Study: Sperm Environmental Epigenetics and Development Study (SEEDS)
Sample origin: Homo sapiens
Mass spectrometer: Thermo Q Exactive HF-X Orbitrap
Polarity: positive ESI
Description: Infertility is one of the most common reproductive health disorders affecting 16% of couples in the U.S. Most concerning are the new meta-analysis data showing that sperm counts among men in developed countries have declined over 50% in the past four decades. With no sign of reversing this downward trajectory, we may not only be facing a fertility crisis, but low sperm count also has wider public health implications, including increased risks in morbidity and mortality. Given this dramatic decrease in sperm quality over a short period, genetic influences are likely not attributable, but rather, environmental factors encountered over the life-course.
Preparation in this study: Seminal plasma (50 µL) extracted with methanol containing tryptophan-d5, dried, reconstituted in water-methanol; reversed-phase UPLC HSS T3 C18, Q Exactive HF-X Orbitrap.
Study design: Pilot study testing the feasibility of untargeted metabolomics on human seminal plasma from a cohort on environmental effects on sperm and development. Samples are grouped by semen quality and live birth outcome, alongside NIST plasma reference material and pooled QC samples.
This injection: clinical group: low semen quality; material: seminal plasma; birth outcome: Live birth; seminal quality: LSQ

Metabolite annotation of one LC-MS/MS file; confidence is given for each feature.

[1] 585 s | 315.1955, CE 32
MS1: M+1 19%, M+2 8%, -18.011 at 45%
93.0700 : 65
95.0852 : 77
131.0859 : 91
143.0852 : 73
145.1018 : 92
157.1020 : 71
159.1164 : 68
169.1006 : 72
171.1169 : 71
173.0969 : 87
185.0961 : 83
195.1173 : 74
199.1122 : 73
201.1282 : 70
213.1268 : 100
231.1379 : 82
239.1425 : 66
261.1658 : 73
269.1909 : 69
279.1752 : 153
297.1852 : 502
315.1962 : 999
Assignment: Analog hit: Dydrogesterone | CC(=O)C1CCC2C3=CC=C4CC(=O)CCC4(C)C3CCC12C | [M+H]+ | delta +1.9793 | +O -CH2. (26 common, 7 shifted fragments) Ion C20H27O3+, neutral C20H26O3. The scaffold is a hypothesis.
Peaks:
93.0700 = C7H9+
95.0852 = C7H11+
131.0859 = C10H11+ (loss of C10H16O3)
143.0852 = C11H11+ (loss of C9H16O3)
145.1018 = C11H13+ (loss of C9H14O3)
157.1020 = C12H13+ (loss of C8H14O3)
159.1164 = C12H15+ (loss of C8H12O3)
169.1006 = C13H13+ (loss of C7H14O3)
171.1169 = C13H15+ (loss of C7H12O3)
173.0969 = C12H13O+ (loss of C8H14O2)
185.0961 = C13H13O+ (loss of C7H14O2)
195.1173 = C15H15+ (loss of C5H12O3)
199.1122 = C14H15O+ (loss of C6H12O2)
213.1268 = C15H17O+ (loss of C5H10O2)
231.1379 = C15H19O2+ (loss of C5H8O)
239.1425 = C17H19O+ (loss of C3H8O2)
269.1909 = C19H25O+ (loss of CH2O2)
279.1752 = C20H23O+ (loss of 2 H2O)
297.1852 = C20H25O2+ (loss of H2O)
315.1962 = precursor

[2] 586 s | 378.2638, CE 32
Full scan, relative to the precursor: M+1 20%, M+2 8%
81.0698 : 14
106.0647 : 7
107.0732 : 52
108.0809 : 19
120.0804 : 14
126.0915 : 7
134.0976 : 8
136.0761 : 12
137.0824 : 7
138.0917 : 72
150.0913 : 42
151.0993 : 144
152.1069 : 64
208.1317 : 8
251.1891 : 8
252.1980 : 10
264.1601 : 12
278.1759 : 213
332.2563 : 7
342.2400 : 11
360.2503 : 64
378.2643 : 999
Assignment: Ion formula C22H36NO4+; adduct and structure open. Confidence 0.98.
Peaks:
81.0698 = C6H9+
107.0732 = C7H9N+•
108.0809 = C7H10N+
120.0804 = C8H10N+
136.0761 = C8H10NO+
138.0917 = C8H12NO+
150.0913 = C9H12NO+
151.0993 = C9H13NO+•
152.1069 = C9H14NO+
264.1601 = C15H22NO3+ (loss of C7H14O)
278.1759 = C16H24NO3+ (loss of C6H12O)
378.2643 = precursor

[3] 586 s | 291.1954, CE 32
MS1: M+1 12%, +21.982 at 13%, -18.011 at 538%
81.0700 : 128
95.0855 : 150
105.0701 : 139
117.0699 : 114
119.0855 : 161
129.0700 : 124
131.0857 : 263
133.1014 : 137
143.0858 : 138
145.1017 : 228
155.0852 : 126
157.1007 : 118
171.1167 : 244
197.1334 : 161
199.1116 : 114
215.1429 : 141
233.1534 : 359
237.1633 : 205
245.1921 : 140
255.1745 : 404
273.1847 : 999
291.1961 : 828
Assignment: Ion formula C18H27O3+; adduct and structure open. Confidence 1.00.
Possible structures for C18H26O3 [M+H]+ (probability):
Ecklonialactone A, CCC1OC(=O)CCCCC=CCC=CC2C1CC1OC12 0.06
cymatherelactone, CCC1OC(=O)CCCCC=CC2C(CC3OC32)C2CC12 0.04
other 0.90
Peaks:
81.0700 = C6H9+
95.0855 = C7H11+ (loss of C11H16O3)
105.0701 = C8H9+ (loss of C10H18O3)
117.0699 = C9H9+ (loss of C9H18O3)
119.0855 = C9H11+ (loss of C9H16O3)
129.0700 = C10H9+ (loss of C8H18O3)
131.0857 = C10H11+ (loss of C8H16O3)
133.1014 = C10H13+ (loss of C8H14O3)
143.0858 = C11H11+ (loss of C7H16O3)
145.1017 = C11H13+ (loss of C7H14O3)
155.0852 = C12H11+ (loss of C6H16O3)
157.1007 = C12H13+ (loss of C6H14O3)
171.1167 = C13H15+ (loss of C5H12O3)
197.1334 = C15H17+ (loss of C3H10O3)
215.1429 = C15H19O+ (loss of C3H8O2)
233.1534 = C15H21O2+ (loss of C3H6O)
237.1633 = C18H21+ (loss of 3 H2O)
255.1745 = C18H23O+ (loss of 2 H2O)
273.1847 = C18H25O2+ (loss of H2O)
291.1961 = precursor

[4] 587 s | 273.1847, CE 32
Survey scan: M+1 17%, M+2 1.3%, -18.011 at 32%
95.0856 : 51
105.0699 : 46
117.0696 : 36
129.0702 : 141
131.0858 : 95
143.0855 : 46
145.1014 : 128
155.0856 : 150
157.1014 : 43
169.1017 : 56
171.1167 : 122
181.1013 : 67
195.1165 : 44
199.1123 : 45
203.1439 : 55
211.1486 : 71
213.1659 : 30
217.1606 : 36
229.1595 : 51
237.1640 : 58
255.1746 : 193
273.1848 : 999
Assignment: Ion formula C18H25O2+; adduct and structure open. Confidence 1.00.
Peaks:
95.0856 = C7H11+ (loss of C11H14O2)
105.0699 = C8H9+ (loss of C10H16O2)
117.0696 = C9H9+ (loss of C9H16O2)
129.0702 = C10H9+ (loss of C8H16O2)
131.0858 = C10H11+ (loss of C8H14O2)
143.0855 = C11H11+ (loss of C7H14O2)
145.1014 = C11H13+ (loss of C7H12O2)
155.0856 = C12H11+ (loss of C6H14O2)
157.1014 = C12H13+ (loss of C6H12O2)
169.1017 = C13H13+ (loss of C5H12O2)
171.1167 = C13H15+ (loss of C5H10O2)
195.1165 = C15H15+ (loss of C3H10O2)
199.1123 = C14H15O+ (loss of C4H10O)
203.1439 = C14H19O+ (loss of C4H6O)
211.1486 = C16H19+ (loss of C2H6O2)
229.1595 = C16H21O+ (loss of C2H4O)
237.1640 = C18H21+ (loss of 2 H2O)
255.1746 = C18H23O+ (loss of H2O)
273.1848 = precursor

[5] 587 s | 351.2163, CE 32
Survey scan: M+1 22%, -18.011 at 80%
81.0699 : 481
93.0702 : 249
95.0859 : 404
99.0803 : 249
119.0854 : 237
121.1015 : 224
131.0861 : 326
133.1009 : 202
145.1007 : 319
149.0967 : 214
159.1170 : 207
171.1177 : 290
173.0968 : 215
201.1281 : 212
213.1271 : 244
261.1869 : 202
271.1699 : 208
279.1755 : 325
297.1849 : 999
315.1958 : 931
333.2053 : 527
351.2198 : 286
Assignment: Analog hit: 16,16-dimethyl Prostaglandin E2 | CCCCC(C)(C)C(O)C=CC1C(O)CC(=O)C1CC=CCCCC(=O)O | [M+H]+ | delta -30.0470 | -C2H6. 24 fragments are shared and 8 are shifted. So [M+H]+ of C20H30O5. The link is tentative.
Peaks:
81.0699 = C6H9+
93.0702 = C7H9+
95.0859 = C7H11+
121.1015 = C9H13+
131.0861 = C10H11+
133.1009 = C10H13+
145.1007 = C11H13+
149.0967 = C10H13O+
159.1170 = C12H15+ (loss of C8H16O5)
171.1177 = C13H15+ (loss of C7H16O5)
173.0968 = C12H13O+ (loss of C8H18O4)
279.1755 = C20H23O+ (loss of H8O4)
297.1849 = C20H25O2+ (loss of 3 H2O)
315.1958 = C20H27O3+ (loss of 2 H2O)
333.2053 = C20H29O4+ (loss of H2O)
351.2198 = precursor

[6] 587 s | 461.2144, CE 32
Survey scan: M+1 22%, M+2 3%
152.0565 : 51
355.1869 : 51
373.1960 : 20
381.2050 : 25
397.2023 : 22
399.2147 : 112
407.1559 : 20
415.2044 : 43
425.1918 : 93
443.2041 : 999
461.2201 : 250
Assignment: C23H34NaO8+; most likely C23H34O8 as [M+Na]+. No structure assigned. Confidence 0.94.
Peaks:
399.2147 = C22H32NaO5+ (loss of CH2O3)
443.2041 = C23H32NaO7+ (loss of H2O)
461.2201 = precursor

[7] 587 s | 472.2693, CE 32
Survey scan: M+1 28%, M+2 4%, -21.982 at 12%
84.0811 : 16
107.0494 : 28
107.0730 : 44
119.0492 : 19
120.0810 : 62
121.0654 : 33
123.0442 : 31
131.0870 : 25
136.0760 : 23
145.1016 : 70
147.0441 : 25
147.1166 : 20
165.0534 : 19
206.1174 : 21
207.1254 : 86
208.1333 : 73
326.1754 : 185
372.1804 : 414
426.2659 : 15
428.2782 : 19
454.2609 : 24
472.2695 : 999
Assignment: Best ion formula, uncertain: C27H38NO6+. Confidence 0.63.
Peaks:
107.0494 = C7H7O+
107.0730 = C7H9N+•
119.0492 = C8H7O+
120.0810 = C8H10N+
121.0654 = C8H9O+
123.0442 = C7H7O2+
136.0760 = C8H10NO+
145.1016 = C11H13+
147.0441 = C9H7O2+
147.1166 = C11H15+
206.1174 = C12H16NO2+
207.1254 = C12H17NO2+•
208.1333 = C12H18NO2+
326.1754 = C20H24NO3+ (loss of C7H14O3)
372.1804 = C21H26NO5+ (loss of C6H12O)
454.2609 = C27H36NO5+ (loss of H2O)
472.2695 = precursor

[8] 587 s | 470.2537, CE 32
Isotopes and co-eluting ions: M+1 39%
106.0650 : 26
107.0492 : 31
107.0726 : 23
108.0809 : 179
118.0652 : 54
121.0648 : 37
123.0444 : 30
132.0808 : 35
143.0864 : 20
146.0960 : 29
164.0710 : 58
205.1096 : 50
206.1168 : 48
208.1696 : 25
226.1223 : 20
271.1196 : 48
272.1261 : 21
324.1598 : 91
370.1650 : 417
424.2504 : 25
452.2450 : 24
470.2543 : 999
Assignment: Ion formula C27H36NO6+; adduct and structure open. Confidence 0.90.
Peaks:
106.0650 = C7H8N+
107.0492 = C7H7O+
108.0809 = C7H10N+
118.0652 = C8H8N+
121.0648 = C8H9O+
123.0444 = C7H7O2+
132.0808 = C9H10N+
143.0864 = C11H11+
146.0960 = C10H12N+
164.0710 = C9H10NO2+
205.1096 = C12H15NO2+•
206.1168 = C12H16NO2+
208.1696 = C13H22NO+
226.1223 = C15H16NO+
271.1196 = C16H17NO3+•
324.1598 = C20H22NO3+ (loss of C7H14O3)
370.1650 = C21H24NO5+ (loss of C6H12O)
452.2450 = C27H34NO5+ (loss of H2O)
470.2543 = precursor

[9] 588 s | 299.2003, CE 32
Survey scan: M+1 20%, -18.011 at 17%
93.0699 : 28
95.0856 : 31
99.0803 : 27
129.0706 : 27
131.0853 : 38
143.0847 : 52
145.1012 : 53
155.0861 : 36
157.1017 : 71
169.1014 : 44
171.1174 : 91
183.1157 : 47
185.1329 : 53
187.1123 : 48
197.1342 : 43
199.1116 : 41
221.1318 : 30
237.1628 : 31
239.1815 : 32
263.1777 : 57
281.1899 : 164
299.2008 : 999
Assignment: Ion formula C20H27O2+; adduct and structure open. Confidence 1.00.
Peaks:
93.0699 = C7H9+
95.0856 = C7H11+
99.0803 = C6H11O+
129.0706 = C10H9+ (loss of C10H18O2)
131.0853 = C10H11+ (loss of C10H16O2)
143.0847 = C11H11+ (loss of C9H16O2)
145.1012 = C11H13+ (loss of C9H14O2)
155.0861 = C12H11+ (loss of C8H16O2)
157.1017 = C12H13+ (loss of C8H14O2)
169.1014 = C13H13+ (loss of C7H14O2)
171.1174 = C13H15+ (loss of C7H12O2)
185.1329 = C14H17+ (loss of C6H10O2)
187.1123 = C13H15O+ (loss of C7H12O)
199.1116 = C14H15O+ (loss of C6H12O)
221.1318 = C17H17+ (loss of C3H10O2)
281.1899 = C20H25O+ (loss of H2O)
299.2008 = precursor

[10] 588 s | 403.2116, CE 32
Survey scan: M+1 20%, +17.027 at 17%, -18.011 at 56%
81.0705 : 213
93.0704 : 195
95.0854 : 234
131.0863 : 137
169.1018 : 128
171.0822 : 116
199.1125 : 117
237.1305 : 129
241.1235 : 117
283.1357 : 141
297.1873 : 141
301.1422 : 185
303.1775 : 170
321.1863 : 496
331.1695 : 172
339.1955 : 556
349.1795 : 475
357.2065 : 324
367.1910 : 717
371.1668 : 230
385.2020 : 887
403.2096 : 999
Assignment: Ion formula C23H31O6+; adduct and structure open. Confidence 0.98.
Peaks:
81.0705 = C6H9+
93.0704 = C7H9+
95.0854 = C7H11+
131.0863 = C10H11+
169.1018 = C13H13+
199.1125 = C14H15O+
241.1235 = C16H17O2+ (loss of C7H14O4)
321.1863 = C22H25O2+ (loss of CH6O4)
331.1695 = C23H23O2+ (loss of H8O4)
339.1955 = C22H27O3+ (loss of CH2O2 + H2O)
349.1795 = C23H25O3+ (loss of 3 H2O)
357.2065 = C22H29O4+ (loss of CH2O2)
367.1910 = C23H27O4+ (loss of 2 H2O)
385.2020 = C23H29O5+ (loss of H2O)
403.2096 = precursor

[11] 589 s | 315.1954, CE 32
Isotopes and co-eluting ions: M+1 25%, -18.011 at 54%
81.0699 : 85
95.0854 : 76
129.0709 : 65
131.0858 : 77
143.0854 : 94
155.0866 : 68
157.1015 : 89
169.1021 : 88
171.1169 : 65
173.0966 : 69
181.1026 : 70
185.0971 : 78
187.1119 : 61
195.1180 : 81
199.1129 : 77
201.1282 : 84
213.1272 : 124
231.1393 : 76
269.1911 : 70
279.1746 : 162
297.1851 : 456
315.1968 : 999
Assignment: Ion formula C20H27O3+; adduct and structure open. Confidence 1.00.
Peaks:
81.0699 = C6H9+
95.0854 = C7H11+
129.0709 = C10H9+ (loss of C10H18O3)
131.0858 = C10H11+ (loss of C10H16O3)
143.0854 = C11H11+ (loss of C9H16O3)
155.0866 = C12H11+ (loss of C8H16O3)
157.1015 = C12H13+ (loss of C8H14O3)
169.1021 = C13H13+ (loss of C7H14O3)
171.1169 = C13H15+ (loss of C7H12O3)
173.0966 = C12H13O+ (loss of C8H14O2)
185.0971 = C13H13O+ (loss of C7H14O2)
187.1119 = C13H15O+ (loss of C7H12O2)
195.1180 = C15H15+ (loss of C5H12O3)
199.1129 = C14H15O+ (loss of C6H12O2)
201.1282 = C14H17O+ (loss of C6H10O2)
213.1272 = C15H17O+ (loss of C5H10O2)
269.1911 = C19H25O+ (loss of CH2O2)
279.1746 = C20H23O+ (loss of 2 H2O)
297.1851 = C20H25O2+ (loss of H2O)
315.1968 = precursor

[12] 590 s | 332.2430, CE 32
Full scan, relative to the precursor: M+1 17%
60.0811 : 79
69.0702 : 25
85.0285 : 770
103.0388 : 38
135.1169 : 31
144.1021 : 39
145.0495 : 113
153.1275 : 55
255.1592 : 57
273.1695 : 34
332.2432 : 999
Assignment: CAR 10:0;O, C17H33NO5, [M+H]+; acylcarnitine by its class-specific fragments.
Peaks:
60.0811 = C3H10N+
85.0285 = C4H5O2+
103.0388 = C4H7O3+
135.1169 = C10H15+ (loss of C7H19NO5)
144.1021 = C7H14NO2+ (loss of C10H20O3)
145.0495 = C6H9O4+ (loss of C11H25NO)
153.1275 = C10H17O+ (loss of C7H17NO4)
255.1592 = C14H23O4+ (loss of C3H11NO)
273.1695 = C14H25O5+ (loss of C3H9N)
332.2432 = precursor

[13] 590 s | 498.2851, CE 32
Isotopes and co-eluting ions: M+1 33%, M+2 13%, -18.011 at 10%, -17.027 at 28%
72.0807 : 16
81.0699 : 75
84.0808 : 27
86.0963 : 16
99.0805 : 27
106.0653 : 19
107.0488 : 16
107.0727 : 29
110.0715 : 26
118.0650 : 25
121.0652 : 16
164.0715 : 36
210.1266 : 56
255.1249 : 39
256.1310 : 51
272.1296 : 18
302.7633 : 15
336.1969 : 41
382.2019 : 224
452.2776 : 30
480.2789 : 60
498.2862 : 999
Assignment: Ion formula C29H40NO6+; adduct and structure open. Confidence 0.98.
Peaks:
72.0807 = C4H10N+
81.0699 = C6H9+
84.0808 = C5H10N+
86.0963 = C5H12N+
99.0805 = C6H11O+
106.0653 = C7H8N+
107.0488 = C7H7O+
107.0727 = C7H9N+•
118.0650 = C8H8N+
121.0652 = C8H9O+
164.0715 = C9H10NO2+
255.1249 = C16H17NO2+•
256.1310 = C13H20O5+•
336.1969 = C22H26NO2+ (loss of C7H14O4)
382.2019 = C23H28NO4+ (loss of C6H12O2)
498.2862 = precursor

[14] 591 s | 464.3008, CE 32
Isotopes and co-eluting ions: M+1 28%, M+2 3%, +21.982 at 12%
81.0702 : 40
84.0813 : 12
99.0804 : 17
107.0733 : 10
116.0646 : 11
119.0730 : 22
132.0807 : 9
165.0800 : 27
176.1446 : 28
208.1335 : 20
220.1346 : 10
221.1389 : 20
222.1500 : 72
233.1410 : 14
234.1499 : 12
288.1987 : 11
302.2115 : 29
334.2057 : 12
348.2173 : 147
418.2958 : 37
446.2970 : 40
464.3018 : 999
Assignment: Ion formula C26H42NO6+; adduct and structure open. Confidence 0.97.
Peaks:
81.0702 = C6H9+
84.0813 = C5H10N+
99.0804 = C6H11O+
119.0730 = C8H9N+•
132.0807 = C9H10N+
208.1335 = C12H18NO2+
222.1500 = C13H20NO2+
234.1499 = C14H20NO2+
302.2115 = C19H28NO2+ (loss of C7H14O4)
348.2173 = C20H30NO4+ (loss of C6H12O2)
418.2958 = C25H40NO4+ (loss of CH2O2)
464.3018 = precursor

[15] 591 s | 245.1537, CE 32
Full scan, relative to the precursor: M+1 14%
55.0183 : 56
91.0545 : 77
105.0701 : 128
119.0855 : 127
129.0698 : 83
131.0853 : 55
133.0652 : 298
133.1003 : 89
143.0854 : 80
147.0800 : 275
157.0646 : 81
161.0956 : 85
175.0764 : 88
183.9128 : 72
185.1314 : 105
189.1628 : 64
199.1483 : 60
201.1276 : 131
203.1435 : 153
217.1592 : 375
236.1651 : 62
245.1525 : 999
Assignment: Ion formula C16H21O2+; adduct and structure open. Confidence 0.99.
Peaks:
55.0183 = C3H3O+ (loss of C13H18O)
91.0545 = C7H7+ (loss of C9H14O2)
105.0701 = C8H9+ (loss of C8H12O2)
119.0855 = C9H11+ (loss of C7H10O2)
129.0698 = C10H9+ (loss of C6H12O2)
131.0853 = C10H11+ (loss of C6H10O2)
133.0652 = C9H9O+ (loss of C7H12O)
143.0854 = C11H11+ (loss of C5H10O2)
147.0800 = C10H11O+ (loss of C6H10O)
157.0646 = C11H9O+ (loss of C5H12O)
161.0956 = C11H13O+ (loss of C5H8O)
175.0764 = C11H11O2+ (loss of C5H10)
199.1483 = C15H19+ (loss of CH2O2)
201.1276 = C14H17O+ (loss of C2H4O)
203.1435 = C14H19O+ (loss of C2H2O)
217.1592 = C15H21O+ (loss of CO)
245.1525 = precursor

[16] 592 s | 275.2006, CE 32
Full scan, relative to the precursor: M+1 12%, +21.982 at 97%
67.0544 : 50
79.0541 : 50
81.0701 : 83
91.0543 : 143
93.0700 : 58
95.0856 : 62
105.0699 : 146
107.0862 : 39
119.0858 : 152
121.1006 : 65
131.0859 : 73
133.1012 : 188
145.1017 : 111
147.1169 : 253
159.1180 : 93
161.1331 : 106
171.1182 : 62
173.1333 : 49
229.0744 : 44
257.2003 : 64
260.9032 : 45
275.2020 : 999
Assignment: Ion formula C18H27O2+; adduct and structure open. Class: Fatty Acyls. Confidence 1.00.
Peaks:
67.0544 = C5H7+
79.0541 = C6H7+ (loss of C12H20O2)
81.0701 = C6H9+ (loss of C12H18O2)
91.0543 = C7H7+ (loss of C11H20O2)
93.0700 = C7H9+ (loss of C11H18O2)
95.0856 = C7H11+ (loss of C11H16O2)
105.0699 = C8H9+ (loss of C10H18O2)
107.0862 = C8H11+ (loss of C10H16O2)
119.0858 = C9H11+ (loss of C9H16O2)
121.1006 = C9H13+ (loss of C9H14O2)
131.0859 = C10H11+ (loss of C8H16O2)
133.1012 = C10H13+ (loss of C8H14O2)
145.1017 = C11H13+ (loss of C7H14O2)
147.1169 = C11H15+ (loss of C7H12O2)
161.1331 = C12H17+ (loss of C6H10O2)
173.1333 = C13H17+ (loss of C5H10O2)
275.2020 = precursor

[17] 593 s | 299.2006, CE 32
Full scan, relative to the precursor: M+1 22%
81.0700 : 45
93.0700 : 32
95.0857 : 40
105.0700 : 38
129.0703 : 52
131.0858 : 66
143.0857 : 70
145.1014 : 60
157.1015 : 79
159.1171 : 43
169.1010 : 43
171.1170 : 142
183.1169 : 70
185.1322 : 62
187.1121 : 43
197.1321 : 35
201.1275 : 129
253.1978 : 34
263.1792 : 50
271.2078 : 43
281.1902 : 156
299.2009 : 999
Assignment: Ion formula C20H27O2+; adduct and structure open. Confidence 1.00.
Peaks:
81.0700 = C6H9+
93.0700 = C7H9+
95.0857 = C7H11+
105.0700 = C8H9+ (loss of C12H18O2)
129.0703 = C10H9+ (loss of C10H18O2)
131.0858 = C10H11+ (loss of C10H16O2)
143.0857 = C11H11+ (loss of C9H16O2)
145.1014 = C11H13+ (loss of C9H14O2)
157.1015 = C12H13+ (loss of C8H14O2)
159.1171 = C12H15+ (loss of C8H12O2)
169.1010 = C13H13+ (loss of C7H14O2)
171.1170 = C13H15+ (loss of C7H12O2)
183.1169 = C14H15+ (loss of C6H12O2)
185.1322 = C14H17+ (loss of C6H10O2)
187.1121 = C13H15O+ (loss of C7H12O)
197.1321 = C15H17+ (loss of C5H10O2)
201.1275 = C14H17O+ (loss of C6H10O)
263.1792 = C20H23+ (loss of 2 H2O)
281.1902 = C20H25O+ (loss of H2O)
299.2009 = precursor

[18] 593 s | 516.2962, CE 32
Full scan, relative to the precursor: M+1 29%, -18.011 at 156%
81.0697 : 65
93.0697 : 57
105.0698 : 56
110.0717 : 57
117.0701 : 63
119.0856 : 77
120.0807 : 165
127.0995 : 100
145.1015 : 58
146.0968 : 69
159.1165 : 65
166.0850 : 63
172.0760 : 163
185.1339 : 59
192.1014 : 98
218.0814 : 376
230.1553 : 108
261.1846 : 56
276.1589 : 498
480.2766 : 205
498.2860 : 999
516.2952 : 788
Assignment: Ion formula C29H42NO7+; adduct and structure open. Confidence 0.90.
Peaks:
81.0697 = C6H9+
93.0697 = C7H9+
105.0698 = C8H9+
117.0701 = C9H9+
119.0856 = C9H11+
120.0807 = C8H10N+
145.1015 = C11H13+
146.0968 = C10H12N+
159.1165 = C12H15+
172.0760 = C11H10NO+
192.1014 = C11H14NO2+
218.0814 = C12H12NO3+
261.1846 = C17H25O2+
276.1589 = C16H22NO3+
480.2766 = C29H38NO5+ (loss of 2 H2O)
498.2860 = C29H40NO6+ (loss of H2O)
516.2952 = precursor

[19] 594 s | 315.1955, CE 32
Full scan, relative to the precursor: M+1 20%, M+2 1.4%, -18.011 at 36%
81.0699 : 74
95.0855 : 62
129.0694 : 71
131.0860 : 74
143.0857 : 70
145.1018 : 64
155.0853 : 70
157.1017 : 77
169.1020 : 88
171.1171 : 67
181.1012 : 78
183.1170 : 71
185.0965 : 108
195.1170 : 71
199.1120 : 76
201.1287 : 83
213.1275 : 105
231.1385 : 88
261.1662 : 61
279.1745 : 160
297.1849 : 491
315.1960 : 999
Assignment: Ion formula C20H27O3+; adduct and structure open. Confidence 1.00.
Peaks:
81.0699 = C6H9+
95.0855 = C7H11+
129.0694 = C10H9+ (loss of C10H18O3)
131.0860 = C10H11+ (loss of C10H16O3)
143.0857 = C11H11+ (loss of C9H16O3)
145.1018 = C11H13+ (loss of C9H14O3)
155.0853 = C12H11+ (loss of C8H16O3)
157.1017 = C12H13+ (loss of C8H14O3)
169.1020 = C13H13+ (loss of C7H14O3)
171.1171 = C13H15+ (loss of C7H12O3)
181.1012 = C14H13+ (loss of C6H14O3)
183.1170 = C14H15+ (loss of C6H12O3)
185.0965 = C13H13O+ (loss of C7H14O2)
195.1170 = C15H15+ (loss of C5H12O3)
199.1120 = C14H15O+ (loss of C6H12O2)
213.1275 = C15H17O+ (loss of C5H10O2)
231.1385 = C15H19O2+ (loss of C5H8O)
279.1745 = C20H23O+ (loss of 2 H2O)
297.1849 = C20H25O2+ (loss of H2O)
315.1960 = precursor

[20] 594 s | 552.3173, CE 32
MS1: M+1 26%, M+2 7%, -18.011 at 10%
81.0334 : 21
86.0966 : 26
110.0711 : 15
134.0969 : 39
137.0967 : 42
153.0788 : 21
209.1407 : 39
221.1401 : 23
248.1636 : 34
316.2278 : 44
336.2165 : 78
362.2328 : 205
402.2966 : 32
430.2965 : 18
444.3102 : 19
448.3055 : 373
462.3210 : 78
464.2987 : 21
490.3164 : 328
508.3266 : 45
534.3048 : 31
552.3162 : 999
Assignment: Level 4: C29H45NO9 | [M+H]+.
Peaks:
81.0334 = C5H5O+
86.0966 = C5H12N+
134.0969 = C9H12N+
137.0967 = C9H13O+
209.1407 = C12H19NO2+•
316.2278 = C20H30NO2+
336.2165 = C19H30NO4+
362.2328 = C21H32NO4+ (loss of C8H14O5)
430.2965 = C26H40NO4+ (loss of C3H6O5)
444.3102 = C27H42NO4+ (loss of C2H4O5)
448.3055 = C26H42NO5+ (loss of C3H4O4)
462.3210 = C27H44NO5+ (loss of C2H2O4)
490.3164 = C28H44NO6+ (loss of CH2O3)
508.3266 = C28H46NO7+ (loss of CO2)
534.3048 = C29H44NO8+ (loss of H2O)
552.3162 = precursor

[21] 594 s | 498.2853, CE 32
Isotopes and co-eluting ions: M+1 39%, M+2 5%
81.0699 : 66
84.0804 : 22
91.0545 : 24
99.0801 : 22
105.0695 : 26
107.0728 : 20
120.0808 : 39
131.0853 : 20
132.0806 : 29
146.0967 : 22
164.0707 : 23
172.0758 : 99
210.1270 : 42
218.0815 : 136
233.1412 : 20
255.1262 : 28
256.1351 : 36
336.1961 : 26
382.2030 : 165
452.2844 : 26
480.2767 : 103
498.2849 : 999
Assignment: Ion formula C29H40NO6+; adduct and structure open. Confidence 0.98.
Peaks:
81.0699 = C6H9+
84.0804 = C5H10N+
91.0545 = C7H7+
99.0801 = C6H11O+
105.0695 = C8H9+
107.0728 = C7H9N+•
120.0808 = C8H10N+
131.0853 = C10H11+
132.0806 = C9H10N+
146.0967 = C10H12N+
164.0707 = C9H10NO2+
172.0758 = C11H10NO+
210.1270 = C15H16N+
218.0815 = C12H12NO3+
233.1412 = C14H19NO2+•
255.1262 = C16H17NO2+•
336.1961 = C22H26NO2+ (loss of C7H14O4)
382.2030 = C23H28NO4+ (loss of C6H12O2)
480.2767 = C29H38NO5+ (loss of H2O)
498.2849 = precursor

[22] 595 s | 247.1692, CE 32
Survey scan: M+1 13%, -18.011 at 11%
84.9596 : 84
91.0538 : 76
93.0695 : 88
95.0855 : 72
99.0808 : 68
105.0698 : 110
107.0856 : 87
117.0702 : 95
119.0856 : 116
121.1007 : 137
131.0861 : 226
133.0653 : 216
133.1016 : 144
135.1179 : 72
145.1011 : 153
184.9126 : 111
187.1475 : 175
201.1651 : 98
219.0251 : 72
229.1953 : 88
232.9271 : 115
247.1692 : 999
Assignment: Ion formula C16H23O2+; adduct and structure open. Confidence 1.00.
Peaks:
91.0538 = C7H7+ (loss of C9H16O2)
93.0695 = C7H9+ (loss of C9H14O2)
95.0855 = C7H11+ (loss of C9H12O2)
99.0808 = C6H11O+ (loss of C10H12O)
105.0698 = C8H9+ (loss of C8H14O2)
107.0856 = C8H11+ (loss of C8H12O2)
117.0702 = C9H9+ (loss of C7H14O2)
119.0856 = C9H11+ (loss of C7H12O2)
121.1007 = C9H13+ (loss of C7H10O2)
131.0861 = C10H11+ (loss of C6H12O2)
133.0653 = C9H9O+ (loss of C7H14O)
133.1016 = C10H13+ (loss of C6H10O2)
135.1179 = C10H15+ (loss of C6H8O2)
145.1011 = C11H13+ (loss of C5H10O2)
187.1475 = C14H19+ (loss of C2H4O2)
247.1692 = precursor

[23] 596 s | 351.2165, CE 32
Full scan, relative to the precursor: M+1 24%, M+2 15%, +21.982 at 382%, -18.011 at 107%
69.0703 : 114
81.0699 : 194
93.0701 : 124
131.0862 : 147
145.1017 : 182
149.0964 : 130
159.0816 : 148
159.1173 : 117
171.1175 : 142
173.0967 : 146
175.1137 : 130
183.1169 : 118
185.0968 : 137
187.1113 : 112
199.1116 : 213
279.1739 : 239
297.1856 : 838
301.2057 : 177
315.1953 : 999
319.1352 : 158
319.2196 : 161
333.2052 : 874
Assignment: C20H31O5+; most likely C20H30O5 as [M+H]+. No structure assigned. Confidence 0.73.
Peaks:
69.0703 = C5H9+
81.0699 = C6H9+
93.0701 = C7H9+
131.0862 = C10H11+
145.1017 = C11H13+
149.0964 = C10H13O+
159.0816 = C11H11O+ (loss of C9H20O4)
159.1173 = C12H15+ (loss of C8H16O5)
171.1175 = C13H15+ (loss of C7H16O5)
173.0967 = C12H13O+ (loss of C8H18O4)
183.1169 = C14H15+ (loss of C6H16O5)
185.0968 = C13H13O+ (loss of C7H18O4)
187.1113 = C13H15O+ (loss of C7H16O4)
279.1739 = C20H23O+ (loss of H8O4)
297.1856 = C20H25O2+ (loss of 3 H2O)
315.1953 = C20H27O3+ (loss of 2 H2O)
333.2052 = C20H29O4+ (loss of H2O)

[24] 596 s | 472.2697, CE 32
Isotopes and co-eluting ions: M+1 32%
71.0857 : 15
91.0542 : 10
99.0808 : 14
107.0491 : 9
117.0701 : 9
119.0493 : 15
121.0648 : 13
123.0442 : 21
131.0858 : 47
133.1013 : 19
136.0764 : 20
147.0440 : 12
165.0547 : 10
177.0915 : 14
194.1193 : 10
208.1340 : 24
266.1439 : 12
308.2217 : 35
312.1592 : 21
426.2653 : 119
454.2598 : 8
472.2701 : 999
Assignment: Ion formula C27H38NO6+; adduct and structure open. Class: Carboxylic acids and derivatives. Confidence 0.99.
Peaks:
71.0857 = C5H11+
91.0542 = C7H7+
99.0808 = C6H11O+
107.0491 = C7H7O+
117.0701 = C9H9+
119.0493 = C8H7O+
121.0648 = C8H9O+
123.0442 = C7H7O2+
131.0858 = C10H11+
133.1013 = C10H13+
136.0764 = C8H10NO+
147.0440 = C9H7O2+
165.0547 = C9H9O3+
177.0915 = C11H13O2+
208.1340 = C12H18NO2+
308.2217 = C18H30NO3+ (loss of C9H8O3)
312.1592 = C19H22NO3+ (loss of C8H16O3)
426.2653 = C26H36NO4+ (loss of CH2O2)
454.2598 = C27H36NO5+ (loss of H2O)
472.2701 = precursor

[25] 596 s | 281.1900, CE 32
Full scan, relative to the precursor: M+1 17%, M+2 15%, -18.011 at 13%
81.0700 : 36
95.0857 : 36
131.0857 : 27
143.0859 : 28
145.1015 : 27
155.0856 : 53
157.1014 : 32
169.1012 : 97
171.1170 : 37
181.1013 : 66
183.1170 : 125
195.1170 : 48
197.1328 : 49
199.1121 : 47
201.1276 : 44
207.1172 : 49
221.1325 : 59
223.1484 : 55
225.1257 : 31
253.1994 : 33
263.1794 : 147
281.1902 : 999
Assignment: Ion formula C20H25O+; adduct and structure open. Confidence 0.99.
Peaks:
81.0700 = C6H9+
95.0857 = C7H11+ (loss of C13H14O)
131.0857 = C10H11+ (loss of C10H14O)
143.0859 = C11H11+ (loss of C9H14O)
145.1015 = C11H13+ (loss of C9H12O)
155.0856 = C12H11+ (loss of C8H14O)
157.1014 = C12H13+ (loss of C8H12O)
169.1012 = C13H13+ (loss of C7H12O)
171.1170 = C13H15+ (loss of C7H10O)
181.1013 = C14H13+ (loss of C6H12O)
183.1170 = C14H15+ (loss of C6H10O)
195.1170 = C15H15+ (loss of C5H10O)
197.1328 = C15H17+ (loss of C5H8O)
199.1121 = C14H15O+ (loss of C6H10)
201.1276 = C14H17O+ (loss of C6H8)
207.1172 = C16H15+ (loss of C4H10O)
221.1325 = C17H17+ (loss of C3H8O)
223.1484 = C17H19+ (loss of C3H6O)
263.1794 = C20H23+ (loss of H2O)
281.1902 = precursor
